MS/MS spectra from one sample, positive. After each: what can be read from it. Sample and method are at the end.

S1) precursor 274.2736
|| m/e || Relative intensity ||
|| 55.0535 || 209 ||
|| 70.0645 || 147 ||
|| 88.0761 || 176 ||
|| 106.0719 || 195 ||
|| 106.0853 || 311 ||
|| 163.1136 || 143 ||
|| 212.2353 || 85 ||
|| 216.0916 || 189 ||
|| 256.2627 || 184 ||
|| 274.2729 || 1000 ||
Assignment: Likely formula C16H35NO2 ([M+H]+, ion C16H36NO2+). tR 6.9 min.
Annotated peaks: m/z 55.0535 C4H7+; m/z 70.0645 C4H8N+; m/z 88.0761 C4H10NO+; m/z 106.0853 C4H12NO2+; m/z 256.2627 C16H34NO+ (loss of H2O); m/z 274.2729 C16H36NO2+ (precursor)
Structure candidates, most likely first: Lauryldiethanolamine, CCCCCCCCCCCCN(CCO)CCO as [M+H]+, p=0.47; Palmitic acid, CCCCCCCCCCCCCCCC(=O)O as [M+NH4]+, p=0.11; other, p=0.42

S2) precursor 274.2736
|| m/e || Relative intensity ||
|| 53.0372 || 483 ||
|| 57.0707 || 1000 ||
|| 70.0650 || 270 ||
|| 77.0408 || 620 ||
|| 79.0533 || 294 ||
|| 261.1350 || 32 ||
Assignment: The ion is C16H36NO2+. tR 7.2 min.
Annotated peaks: m/z 57.0707 C4H9+; m/z 70.0650 C4H8N+; m/z 79.0533 C6H7+
Structure candidates for C16H32O2 [M+NH4]+, most likely first: Octyl octanoate, CCCCCCCCOC(=O)CCCCCCC, p=0.30; other, p=0.70

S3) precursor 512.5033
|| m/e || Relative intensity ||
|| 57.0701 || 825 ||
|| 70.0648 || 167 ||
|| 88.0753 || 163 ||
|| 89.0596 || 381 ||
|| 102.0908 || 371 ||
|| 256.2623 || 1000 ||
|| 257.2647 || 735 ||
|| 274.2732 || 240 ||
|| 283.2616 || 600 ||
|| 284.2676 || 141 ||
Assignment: The ion is C32H66NO3+. Likely class: Fatty Acyls. tR 7.3 min.
Annotated peaks: m/z 57.0701 C4H9+; m/z 256.2623 C16H34NO+; m/z 274.2732 C16H36NO2+; m/z 283.2616 C18H35O2+

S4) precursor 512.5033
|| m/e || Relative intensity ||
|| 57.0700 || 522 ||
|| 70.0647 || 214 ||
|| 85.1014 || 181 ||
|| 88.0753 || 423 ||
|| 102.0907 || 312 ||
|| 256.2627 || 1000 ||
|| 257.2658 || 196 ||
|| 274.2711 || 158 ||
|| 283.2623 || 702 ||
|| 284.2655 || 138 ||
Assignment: The ion is C32H66NO3+. Likely class: Fatty Acyls. tR 7.3 min.
Annotated peaks: m/z 57.0700 C4H9+; m/z 85.1014 C6H13+; m/z 256.2627 C16H34NO+; m/z 283.2623 C18H35O2+

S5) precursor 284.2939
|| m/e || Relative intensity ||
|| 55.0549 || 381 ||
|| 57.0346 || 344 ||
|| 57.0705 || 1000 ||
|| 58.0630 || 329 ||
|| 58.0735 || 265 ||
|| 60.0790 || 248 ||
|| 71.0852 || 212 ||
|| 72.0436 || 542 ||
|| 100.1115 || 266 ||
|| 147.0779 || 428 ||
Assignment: The ion is C18H38NO+. tR 7.6 min.
Annotated peaks: m/z 55.0549 C4H7+; m/z 57.0705 C4H9+; m/z 71.0852 C5H11+; m/z 72.0436 C3H6NO+; m/z 100.1115 C6H14N+

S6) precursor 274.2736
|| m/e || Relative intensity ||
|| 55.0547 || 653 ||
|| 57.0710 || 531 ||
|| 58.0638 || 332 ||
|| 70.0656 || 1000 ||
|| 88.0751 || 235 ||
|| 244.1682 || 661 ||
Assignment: The ion is C16H36NO2+. tR 7.9 min.
Annotated peaks: m/z 55.0547 C4H7+; m/z 70.0656 C4H8N+; m/z 88.0751 C4H10NO+
Structure candidates, most likely first: Lauryldiethanolamine, CCCCCCCCCCCCN(CCO)CCO as [M+H]+, p=0.20; 2-[2-ethyldecyl(2-hydroxyethyl)amino]ethanol, CCCCCCCCC(CC)CN(CCO)CCO as [M+H]+, p=0.05; Palmitic acid, CCCCCCCCCCCCCCCC(=O)O as [M+NH4]+, p=0.04; other, p=0.71

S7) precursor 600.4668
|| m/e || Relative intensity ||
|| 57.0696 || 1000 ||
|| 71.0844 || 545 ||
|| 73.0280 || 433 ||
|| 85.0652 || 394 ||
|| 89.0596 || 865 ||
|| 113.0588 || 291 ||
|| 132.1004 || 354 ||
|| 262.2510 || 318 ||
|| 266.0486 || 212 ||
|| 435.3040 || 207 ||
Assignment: [M+NH4]+ of C30H62O10: Polidocanol, CCCCCCCCCCCCOCCOCCOCCOCCOCCOCCOCCOCCOCCO, or an isomer much like it. tR 7.9 min.
Annotated peaks: m/z 57.0696 C4H9+; m/z 73.0280 C3H5O2+; m/z 85.0652 C5H9O+; m/z 89.0596 C4H9O2+; m/z 113.0588 C6H9O2+
Structure candidates for C30H62O10 [M+NH4]+, most likely first: Polidocanol, CCCCCCCCCCCCOCCOCCOCCOCCOCCOCCOCCOCCOCCO, p=0.44; CCCCCCCCOCCOCCOCCOCCOCCOCCOCCOCCOCCOCCCC, p=0.07; other, p=0.49

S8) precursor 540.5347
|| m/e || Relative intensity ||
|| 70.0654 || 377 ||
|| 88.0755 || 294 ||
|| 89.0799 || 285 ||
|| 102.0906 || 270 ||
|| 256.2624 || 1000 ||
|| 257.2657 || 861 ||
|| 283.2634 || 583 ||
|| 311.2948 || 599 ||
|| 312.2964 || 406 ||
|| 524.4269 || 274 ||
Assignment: The ion is C34H70NO3+. tR 8.1 min.
Annotated peaks: m/z 70.0654 C4H8N+; m/z 88.0755 C4H10NO+; m/z 102.0906 C5H12NO+; m/z 256.2624 C16H34NO+; m/z 283.2634 C18H35O2+; m/z 311.2948 C20H39O2+

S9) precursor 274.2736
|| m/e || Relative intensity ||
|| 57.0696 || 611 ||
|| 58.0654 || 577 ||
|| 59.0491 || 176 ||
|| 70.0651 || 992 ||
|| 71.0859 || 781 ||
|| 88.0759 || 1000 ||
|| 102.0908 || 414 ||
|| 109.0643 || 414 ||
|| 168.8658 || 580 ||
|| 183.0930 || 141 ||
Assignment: The ion is C16H36NO2+. tR 8.1 min.
Annotated peaks: m/z 57.0696 C4H9+; m/z 58.0654 C3H8N+; m/z 59.0491 C3H7O+; m/z 70.0651 C4H8N+; m/z 71.0859 C5H11+; m/z 88.0759 C4H10NO+; m/z 102.0908 C5H12NO+
Structure candidates, most likely first: Lauryldiethanolamine, CCCCCCCCCCCCN(CCO)CCO as [M+H]+, p=0.10; 2-[2-ethyldecyl(2-hydroxyethyl)amino]ethanol, CCCCCCCCC(CC)CN(CCO)CCO as [M+H]+, p=0.05; Palmitic acid, CCCCCCCCCCCCCCCC(=O)O as [M+NH4]+, p=0.04; other, p=0.81

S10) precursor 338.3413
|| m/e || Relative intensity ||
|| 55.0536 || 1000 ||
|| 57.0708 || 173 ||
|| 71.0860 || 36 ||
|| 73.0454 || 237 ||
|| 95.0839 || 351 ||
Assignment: The ion is C22H44NO+. tR 8.2 min.
Annotated peaks: m/z 55.0536 C4H7+; m/z 57.0708 C4H9+

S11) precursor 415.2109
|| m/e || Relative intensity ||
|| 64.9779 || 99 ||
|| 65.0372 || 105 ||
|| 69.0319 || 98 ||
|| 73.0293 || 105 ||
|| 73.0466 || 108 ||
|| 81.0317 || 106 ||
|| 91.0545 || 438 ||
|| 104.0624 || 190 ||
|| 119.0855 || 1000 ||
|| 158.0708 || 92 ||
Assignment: The ion is C24H31O6+. tR 8.4 min.
Annotated peaks: m/z 73.0293 C3H5O2+; m/z 91.0545 C7H7+; m/z 104.0624 C8H8+•; m/z 119.0855 C9H11+
Structure candidates, most likely first: Schizandrin, COc1cc2c(c(OC)c1OC)-c1c(cc(OC)c(OC)c1OC)CC(C)(O)C(C)C2 as [M+H-H2O]+, p=0.24; Dimethyldibenzylidene sorbitol, Cc1ccc(C2OC3COC(c4ccc(C)c(C)c4)OC3C(C(O)CO)O2)cc1C as [M+H]+, p=0.11; CCc1ccc(C2OC3COC(c4ccc(CC)cc4)OC3C(C(O)CO)O2)cc1 as [M+H]+, p=0.05; other, p=0.60

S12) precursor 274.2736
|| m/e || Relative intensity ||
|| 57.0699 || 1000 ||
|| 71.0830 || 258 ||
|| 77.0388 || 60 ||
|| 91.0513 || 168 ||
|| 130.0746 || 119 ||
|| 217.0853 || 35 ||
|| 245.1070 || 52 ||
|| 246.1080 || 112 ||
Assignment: The ion is C16H36NO2+. tR 8.4 min.
Annotated peaks: m/z 57.0699 C4H9+

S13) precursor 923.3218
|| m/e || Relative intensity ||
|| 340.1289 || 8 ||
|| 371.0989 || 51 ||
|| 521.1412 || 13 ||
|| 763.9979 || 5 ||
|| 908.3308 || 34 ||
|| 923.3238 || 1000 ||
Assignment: Unassigned. tR 8.8 min.

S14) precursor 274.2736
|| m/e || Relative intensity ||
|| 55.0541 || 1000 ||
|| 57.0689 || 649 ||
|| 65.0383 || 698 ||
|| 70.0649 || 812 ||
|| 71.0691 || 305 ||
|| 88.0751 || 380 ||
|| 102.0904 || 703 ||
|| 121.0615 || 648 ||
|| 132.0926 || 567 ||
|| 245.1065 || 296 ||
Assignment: Likely formula C16H35NO2 ([M+H]+, ion C16H36NO2+). tR 8.8 min.
Annotated peaks: m/z 55.0541 C4H7+; m/z 57.0689 C4H9+; m/z 65.0383 C5H5+; m/z 70.0649 C4H8N+; m/z 88.0751 C4H10NO+; m/z 102.0904 C5H12NO+
Structure candidates, most likely first: Lauryldiethanolamine, CCCCCCCCCCCCN(CCO)CCO as [M+H]+, p=0.44; Palmitic acid, CCCCCCCCCCCCCCCC(=O)O as [M+NH4]+, p=0.12; other, p=0.44

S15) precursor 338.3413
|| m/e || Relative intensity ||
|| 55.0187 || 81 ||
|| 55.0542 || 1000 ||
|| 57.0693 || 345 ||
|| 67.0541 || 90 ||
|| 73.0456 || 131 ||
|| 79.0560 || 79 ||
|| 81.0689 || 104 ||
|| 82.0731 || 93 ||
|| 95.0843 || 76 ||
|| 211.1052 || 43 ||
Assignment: The ion is C22H44NO+. tR 8.9 min.
Annotated peaks: m/z 55.0187 C3H3O+; m/z 55.0542 C4H7+; m/z 57.0693 C4H9+; m/z 67.0541 C5H7+; m/z 81.0689 C6H9+

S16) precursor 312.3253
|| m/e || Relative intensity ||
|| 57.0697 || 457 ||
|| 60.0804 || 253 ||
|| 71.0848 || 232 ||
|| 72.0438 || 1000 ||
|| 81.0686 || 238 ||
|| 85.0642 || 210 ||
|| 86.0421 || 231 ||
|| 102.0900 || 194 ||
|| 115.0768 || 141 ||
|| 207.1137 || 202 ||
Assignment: The ion is C20H42NO+. tR 8.9 min.
Annotated peaks: m/z 57.0697 C4H9+; m/z 60.0804 C3H10N+; m/z 71.0848 C5H11+; m/z 72.0438 C3H6NO+; m/z 85.0642 C5H9O+

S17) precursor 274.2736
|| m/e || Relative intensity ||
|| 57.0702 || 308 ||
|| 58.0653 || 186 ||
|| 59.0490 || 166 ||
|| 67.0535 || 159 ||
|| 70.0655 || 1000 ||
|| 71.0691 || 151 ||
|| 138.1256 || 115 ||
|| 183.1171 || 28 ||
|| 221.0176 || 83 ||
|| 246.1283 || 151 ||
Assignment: Likely formula C16H35NO2 ([M+H]+, ion C16H36NO2+). Likely class: Fatty Acyls. tR 9.0 min.
Annotated peaks: m/z 57.0702 C4H9+; m/z 58.0653 C3H8N+; m/z 59.0490 C3H7O+; m/z 67.0535 C5H7+; m/z 70.0655 C4H8N+
Structure candidates, most likely first: Lauryldiethanolamine, CCCCCCCCCCCCN(CCO)CCO as [M+H]+, p=0.46; Ethyl myristate, CCCCCCCCCCCCCC(=O)OCC as [M+NH4]+, p=0.07; other, p=0.47

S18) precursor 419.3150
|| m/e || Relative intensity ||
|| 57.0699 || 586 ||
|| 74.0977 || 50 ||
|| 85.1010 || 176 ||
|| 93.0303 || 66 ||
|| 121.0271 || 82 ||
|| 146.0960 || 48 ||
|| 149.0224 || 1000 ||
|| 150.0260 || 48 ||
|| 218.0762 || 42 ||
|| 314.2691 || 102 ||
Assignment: Level 2: Diisononyl phthalate | C26H42O4 | [M+H]+ | C(CCCC(C)C)CCOC(=O)c1ccccc1C(=O)OCCCCCCC(C)C A positional isomer or stereoisomer could give the same spectrum. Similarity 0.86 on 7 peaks. tR 9.0 min.
Annotated peaks: m/z 57.0699 C4H9+; m/z 85.1010 C6H13+; m/z 149.0224 C8H5O3+

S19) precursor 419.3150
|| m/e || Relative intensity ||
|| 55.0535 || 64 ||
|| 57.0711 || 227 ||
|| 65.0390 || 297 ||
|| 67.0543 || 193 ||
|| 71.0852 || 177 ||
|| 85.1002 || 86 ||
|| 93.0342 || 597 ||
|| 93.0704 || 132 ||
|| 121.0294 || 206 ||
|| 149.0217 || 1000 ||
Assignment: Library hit: Diisononyl phthalate; C26H42O4; [M+H]+; CC(C)CCCCCCOC(=O)c1ccccc1C(=O)OCCCCCCC(C)C. Regioisomers cannot be ruled out by MS2. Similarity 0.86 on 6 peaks. tR 9.1 min.
Annotated peaks: m/z 65.0390 C5H5+; m/z 71.0852 C5H11+; m/z 93.0342 C6H5O+

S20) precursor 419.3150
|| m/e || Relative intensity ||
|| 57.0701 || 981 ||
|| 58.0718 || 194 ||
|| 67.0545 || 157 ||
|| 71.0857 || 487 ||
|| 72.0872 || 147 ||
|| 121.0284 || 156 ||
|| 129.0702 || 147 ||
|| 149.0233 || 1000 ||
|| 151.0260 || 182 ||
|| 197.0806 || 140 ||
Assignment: Likely formula C26H42O4 ([M+H]+, ion C26H43O4+). tR 9.1 min.
Annotated peaks: m/z 57.0701 C4H9+; m/z 67.0545 C5H7+; m/z 71.0857 C5H11+; m/z 121.0284 C7H5O2+; m/z 129.0702 C10H9+; m/z 149.0233 C8H5O3+; m/z 197.0806 C10H13O4+
Structure candidates for C26H42O4 [M+H]+, most likely first: Diisononyl phthalate, CC(C)CCCCCCOC(=O)c1ccccc1C(=O)OCCCCCCC(C)C, p=0.30; Bis(3,5,5-trimethylhexyl) phthalate, CC(CCOC(=O)c1ccccc1C(=O)OCCC(C)CC(C)(C)C)CC(C)(C)C, p=0.07; Octyl decyl phthalate, CCCCCCCCCCOC(=O)c1ccccc1C(=O)OCCCCCCCC, p=0.05; Dinonyl phthalate, CCCCCCCCCOC(=O)c1ccccc1C(=O)OCCCCCCCCC, p=0.04; CC(C)CCCCCCCOC(=O)c1ccccc1C(=O)OCCCCCC(C)C, p=0.04; other, p=0.50

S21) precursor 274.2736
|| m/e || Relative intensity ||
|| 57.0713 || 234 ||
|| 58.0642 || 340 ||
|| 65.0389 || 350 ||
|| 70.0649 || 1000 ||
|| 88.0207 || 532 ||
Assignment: Likely formula C16H35NO2 ([M+H]+, ion C16H36NO2+). tR 9.1 min.
Annotated peaks: m/z 58.0642 C3H8N+; m/z 65.0389 C5H5+; m/z 70.0649 C4H8N+
Structure candidates, most likely first: Lauryldiethanolamine, CCCCCCCCCCCCN(CCO)CCO as [M+H]+, p=0.45; Ethyl myristate, CCCCCCCCCCCCCC(=O)OCC as [M+NH4]+, p=0.07; other, p=0.48

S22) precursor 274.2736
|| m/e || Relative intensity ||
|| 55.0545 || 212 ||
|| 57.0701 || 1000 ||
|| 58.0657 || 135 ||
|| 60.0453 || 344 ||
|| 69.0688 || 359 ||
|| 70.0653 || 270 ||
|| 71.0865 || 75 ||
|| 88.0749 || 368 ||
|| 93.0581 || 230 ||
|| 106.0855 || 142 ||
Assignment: The ion is C16H36NO2+. tR 9.1 min.
Annotated peaks: m/z 55.0545 C4H7+; m/z 57.0701 C4H9+; m/z 71.0865 C5H11+

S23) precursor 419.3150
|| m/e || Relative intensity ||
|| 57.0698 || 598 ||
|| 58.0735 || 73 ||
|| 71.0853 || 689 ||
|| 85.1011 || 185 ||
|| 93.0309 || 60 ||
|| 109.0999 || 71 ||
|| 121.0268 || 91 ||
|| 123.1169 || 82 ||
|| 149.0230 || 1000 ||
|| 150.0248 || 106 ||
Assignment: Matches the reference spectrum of Diisononyl phthalate. Formula C26H42O4, ion [M+H]+, structure CC(C)CCCCCCOC(=O)c1ccccc1C(=O)OCCCCCCC(C)C. A positional isomer or stereoisomer could give the same spectrum. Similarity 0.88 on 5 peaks. tR 9.2 min.
Annotated peaks: m/z 57.0698 C4H9+; m/z 71.0853 C5H11+; m/z 85.1011 C6H13+; m/z 149.0230 C8H5O3+

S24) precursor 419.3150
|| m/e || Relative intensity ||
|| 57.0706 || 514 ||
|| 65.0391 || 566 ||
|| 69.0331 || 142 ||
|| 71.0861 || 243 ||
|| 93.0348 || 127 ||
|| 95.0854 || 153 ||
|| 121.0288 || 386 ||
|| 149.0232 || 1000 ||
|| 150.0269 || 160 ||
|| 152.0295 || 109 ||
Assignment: [M+H]+ of C26H42O4. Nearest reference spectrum Diisononyl phthalate, CC(C)CCCCCCOC(=O)c1ccccc1C(=O)OCCCCCCC(C)C; the fit is partial, so an isomer is as likely. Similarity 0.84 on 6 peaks. tR 9.2 min.
Annotated peaks: m/z 57.0706 C4H9+; m/z 65.0391 C5H5+; m/z 71.0861 C5H11+; m/z 121.0288 C7H5O2+; m/z 149.0232 C8H5O3+

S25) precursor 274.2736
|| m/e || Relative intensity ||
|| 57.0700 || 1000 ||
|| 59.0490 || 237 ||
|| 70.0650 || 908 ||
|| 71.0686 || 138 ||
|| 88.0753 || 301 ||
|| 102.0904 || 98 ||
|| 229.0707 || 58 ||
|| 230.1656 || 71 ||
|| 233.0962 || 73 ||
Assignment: The ion is C16H36NO2+. tR 9.3 min.
Annotated peaks: m/z 57.0700 C4H9+; m/z 59.0490 C3H7O+; m/z 70.0650 C4H8N+; m/z 88.0753 C4H10NO+; m/z 102.0904 C5H12NO+
Structure candidates, most likely first: Lauryldiethanolamine, CCCCCCCCCCCCN(CCO)CCO as [M+H]+, p=0.22; 2-[2-ethyldecyl(2-hydroxyethyl)amino]ethanol, CCCCCCCCC(CC)CN(CCO)CCO as [M+H]+, p=0.05; Palmitic acid, CCCCCCCCCCCCCCCC(=O)O as [M+NH4]+, p=0.04; other, p=0.69

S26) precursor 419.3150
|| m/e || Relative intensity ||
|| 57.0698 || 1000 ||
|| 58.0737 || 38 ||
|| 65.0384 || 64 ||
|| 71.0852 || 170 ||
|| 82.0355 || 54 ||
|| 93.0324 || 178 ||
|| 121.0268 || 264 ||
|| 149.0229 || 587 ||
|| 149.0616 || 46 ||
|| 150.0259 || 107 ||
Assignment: Putatively Diisononyl phthalate (C26H42O4, [M+H]+): CC(C)CCCCCCOC(=O)c1ccccc1C(=O)OCCCCCCC(C)C No standard was run, so an isomer is possible. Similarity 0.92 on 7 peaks. tR 9.3 min.
Annotated peaks: m/z 57.0698 C4H9+; m/z 65.0384 C5H5+; m/z 71.0852 C5H11+; m/z 149.0229 C8H5O3+

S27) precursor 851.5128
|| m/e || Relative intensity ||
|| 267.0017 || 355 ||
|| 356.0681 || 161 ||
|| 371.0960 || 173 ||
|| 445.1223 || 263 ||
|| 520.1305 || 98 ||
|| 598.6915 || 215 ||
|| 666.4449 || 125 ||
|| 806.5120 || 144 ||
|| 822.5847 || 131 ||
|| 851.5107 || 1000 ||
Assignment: Unknown. tR 9.4 min.

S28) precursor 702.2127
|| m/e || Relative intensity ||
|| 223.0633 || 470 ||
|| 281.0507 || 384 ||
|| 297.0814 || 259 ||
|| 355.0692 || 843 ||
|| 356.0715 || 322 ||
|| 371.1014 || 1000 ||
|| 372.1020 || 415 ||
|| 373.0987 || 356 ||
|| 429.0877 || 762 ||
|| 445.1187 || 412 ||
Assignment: No confident match or formula. tR 9.5 min.

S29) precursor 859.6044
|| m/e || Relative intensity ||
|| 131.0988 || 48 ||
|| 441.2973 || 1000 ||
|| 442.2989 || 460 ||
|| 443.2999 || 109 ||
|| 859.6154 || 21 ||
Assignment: The ion is C52H84NaO8+. tR 9.6 min.

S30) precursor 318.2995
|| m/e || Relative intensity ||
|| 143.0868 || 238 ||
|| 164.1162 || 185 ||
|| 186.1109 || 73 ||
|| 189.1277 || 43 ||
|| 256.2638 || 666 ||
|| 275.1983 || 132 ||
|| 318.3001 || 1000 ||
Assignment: The ion is C18H40NO3+. tR 9.8 min.
Annotated peaks: m/z 256.2638 C16H34NO+ (loss of C2H6O2); m/z 318.3001 C18H40NO3+ (precursor)

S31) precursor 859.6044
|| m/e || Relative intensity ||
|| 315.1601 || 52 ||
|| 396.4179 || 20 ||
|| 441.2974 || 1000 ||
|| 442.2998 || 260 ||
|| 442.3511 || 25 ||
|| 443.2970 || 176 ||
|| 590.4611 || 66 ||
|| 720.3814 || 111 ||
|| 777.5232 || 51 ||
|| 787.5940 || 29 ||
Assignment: The ion is C52H84NaO8+. Likely class: Benzene and substituted derivatives. tR 9.8 min.
Annotated peaks: m/z 315.1601 C19H23O4+; m/z 443.2970 C22H44NaO7+; m/z 777.5232 C46H74NaO8+ (loss of C6H10)

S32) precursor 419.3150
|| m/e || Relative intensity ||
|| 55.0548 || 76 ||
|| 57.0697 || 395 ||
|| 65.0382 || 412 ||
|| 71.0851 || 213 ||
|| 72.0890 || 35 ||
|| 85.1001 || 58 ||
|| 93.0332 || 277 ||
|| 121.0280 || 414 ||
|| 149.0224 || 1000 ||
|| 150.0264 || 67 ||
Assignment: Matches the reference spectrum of Diisononyl phthalate. Formula C26H42O4, ion [M+H]+, structure CC(C)CCCCCCOC(=O)c1ccccc1C(=O)OCCCCCCC(C)C. No standard was run, so an isomer is possible. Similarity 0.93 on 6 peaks. tR 9.9 min.
Annotated peaks: m/z 57.0697 C4H9+; m/z 65.0382 C5H5+; m/z 71.0851 C5H11+; m/z 93.0332 C6H5O+; m/z 121.0280 C7H5O2+; m/z 149.0224 C8H5O3+

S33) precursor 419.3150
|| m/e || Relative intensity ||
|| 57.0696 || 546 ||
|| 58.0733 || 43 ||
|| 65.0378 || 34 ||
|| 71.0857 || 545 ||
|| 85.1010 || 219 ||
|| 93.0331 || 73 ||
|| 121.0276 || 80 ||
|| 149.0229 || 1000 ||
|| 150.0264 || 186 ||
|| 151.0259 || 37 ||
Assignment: [M+H]+ of Diisononyl phthalate (C26H42O4); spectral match. CC(C)CCCCCCOC(=O)c1ccccc1C(=O)OCCCCCCC(C)C Ambiguous: Maxacalcitol (C=C1C(=CC=C2CCCC3(C)C2CCC3C(C)OCCC(C)(C)O)CC(O)CC1O) fits too. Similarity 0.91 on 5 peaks. tR 10.0 min.
Annotated peaks: m/z 57.0696 C4H9+; m/z 71.0857 C5H11+; m/z 85.1010 C6H13+; m/z 121.0276 C7H5O2+; m/z 149.0229 C8H5O3+

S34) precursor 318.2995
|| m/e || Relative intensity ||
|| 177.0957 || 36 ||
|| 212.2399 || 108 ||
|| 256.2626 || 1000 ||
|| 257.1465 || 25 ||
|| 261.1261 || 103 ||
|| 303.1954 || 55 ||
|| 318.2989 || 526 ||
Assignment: The ion is C18H40NO3+. tR 10.0 min.
Annotated peaks: m/z 256.2626 C16H34NO+ (loss of C2H6O2); m/z 318.2989 C18H40NO3+ (precursor)

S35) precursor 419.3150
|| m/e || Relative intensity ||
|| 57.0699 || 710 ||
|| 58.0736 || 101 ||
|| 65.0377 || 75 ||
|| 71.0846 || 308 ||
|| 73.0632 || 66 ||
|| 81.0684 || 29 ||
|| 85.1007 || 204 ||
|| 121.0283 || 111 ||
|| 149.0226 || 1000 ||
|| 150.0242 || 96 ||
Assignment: Neutral formula C26H42O4 ([M+H]+); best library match Diisononyl phthalate, SMILES CC(C)CCCCCCOC(=O)c1ccccc1C(=O)OCCCCCCC(C)C. Isomers are not excluded. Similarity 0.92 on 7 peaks. tR 10.1 min.
Annotated peaks: m/z 57.0699 C4H9+; m/z 65.0377 C5H5+; m/z 71.0846 C5H11+; m/z 85.1007 C6H13+; m/z 121.0283 C7H5O2+; m/z 149.0226 C8H5O3+

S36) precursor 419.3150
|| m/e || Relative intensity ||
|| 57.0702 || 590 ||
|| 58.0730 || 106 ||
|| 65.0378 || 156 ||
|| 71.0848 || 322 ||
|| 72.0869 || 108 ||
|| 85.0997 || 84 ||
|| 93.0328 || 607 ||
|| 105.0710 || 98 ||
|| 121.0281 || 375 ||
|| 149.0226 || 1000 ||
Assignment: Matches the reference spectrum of Diisononyl phthalate. Formula C26H42O4, ion [M+H]+, structure O(CCCCCCC(C)C)C(=O)c1ccccc1C(=O)OCCCCCCC(C)C. No standard was run, so an isomer is possible. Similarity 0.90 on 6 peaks. tR 10.1 min.
Annotated peaks: m/z 57.0702 C4H9+; m/z 65.0378 C5H5+; m/z 71.0848 C5H11+; m/z 93.0328 C6H5O+; m/z 121.0281 C7H5O2+; m/z 149.0226 C8H5O3+

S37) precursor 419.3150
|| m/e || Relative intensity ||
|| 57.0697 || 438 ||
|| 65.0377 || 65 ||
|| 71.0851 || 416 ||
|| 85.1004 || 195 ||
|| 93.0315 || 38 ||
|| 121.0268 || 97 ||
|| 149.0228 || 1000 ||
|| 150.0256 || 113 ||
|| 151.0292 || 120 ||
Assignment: [M+H]+ of Diisononyl phthalate (C26H42O4); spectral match. C(C)(C)CCCCCCOC(=O)c1ccccc1C(=O)OCCCCCCC(C)C Could also be Maxacalcitol (C=C1C(=CC=C2CCCC3(C)C2CCC3C(C)OCCC(C)(C)O)CC(O)CC1O). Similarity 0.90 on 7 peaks. tR 10.1 min.
Annotated peaks: m/z 57.0697 C4H9+; m/z 65.0377 C5H5+; m/z 71.0851 C5H11+; m/z 85.1004 C6H13+; m/z 149.0228 C8H5O3+

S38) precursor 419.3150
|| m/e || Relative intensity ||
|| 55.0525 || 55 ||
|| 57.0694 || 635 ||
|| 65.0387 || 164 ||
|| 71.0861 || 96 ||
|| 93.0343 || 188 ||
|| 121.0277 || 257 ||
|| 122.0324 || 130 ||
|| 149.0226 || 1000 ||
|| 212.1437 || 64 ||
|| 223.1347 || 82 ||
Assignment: Neutral formula C26H42O4 ([M+H]+); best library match Diisononyl phthalate, SMILES C(CCCCC(C)C)COC(=O)c1ccccc1C(=O)OCCCCCCC(C)C. No standard was run, so an isomer is possible. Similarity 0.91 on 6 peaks. tR 10.1 min.
Annotated peaks: m/z 57.0694 C4H9+; m/z 65.0387 C5H5+; m/z 71.0861 C5H11+; m/z 93.0343 C6H5O+; m/z 121.0277 C7H5O2+; m/z 149.0226 C8H5O3+

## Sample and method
MS platform: 6545 Q-TOF LC/MS
Method: Agilent 6545 Q-TOF LC/MS
Run type: blank
Project: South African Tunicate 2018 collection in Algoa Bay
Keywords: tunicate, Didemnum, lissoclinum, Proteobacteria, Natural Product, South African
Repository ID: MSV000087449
